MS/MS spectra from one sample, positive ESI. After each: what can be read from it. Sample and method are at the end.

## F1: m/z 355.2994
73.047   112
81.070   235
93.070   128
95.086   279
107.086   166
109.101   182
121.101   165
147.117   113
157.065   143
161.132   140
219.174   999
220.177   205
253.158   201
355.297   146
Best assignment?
Tentative composition C25H39O+. Eluted at 57.0 min.
Fragment ions: m/z 81.070 C6H9+ | m/z 93.070 C7H9+ | m/z 95.086 C7H11+ | m/z 107.086 C8H11+ | m/z 109.101 C8H13+ | m/z 121.101 C9H13+ | m/z 147.117 C11H15+ | m/z 157.065 C11H9O+ | m/z 161.132 C12H17+ | m/z 219.174 C15H23O+ | m/z 355.297 C25H39O+ precursor

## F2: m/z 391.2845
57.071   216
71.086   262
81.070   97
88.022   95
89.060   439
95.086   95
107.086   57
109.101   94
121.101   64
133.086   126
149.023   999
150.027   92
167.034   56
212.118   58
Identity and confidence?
Likely formula C24H38O4 ([M+H]+, ion C24H39O4+). Eluted at 57.0 min.
Fragment ions: m/z 57.071 C4H9+ | m/z 71.086 C5H11+ | m/z 81.070 C6H9+ | m/z 95.086 C7H11+ | m/z 107.086 C8H11+ | m/z 109.101 C8H13+ | m/z 121.101 C9H13+ | m/z 149.023 C8H5O3+ | m/z 167.034 C8H7O4+

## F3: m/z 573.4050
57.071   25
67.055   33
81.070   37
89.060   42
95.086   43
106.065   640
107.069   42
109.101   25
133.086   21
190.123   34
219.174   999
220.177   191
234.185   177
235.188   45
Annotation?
Not annotated. Eluted at 57.0 min.

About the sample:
Source: Nelumbo nucifera
Instrument: Q Exactive
Study design: Lotus leaf (Nelumbinis Folium) was analysed by LC-MS/MS for a GNPS molecular networking workshop.
Method: Q Exactive
Material: leaf
Title: Workshop molecular network
Repository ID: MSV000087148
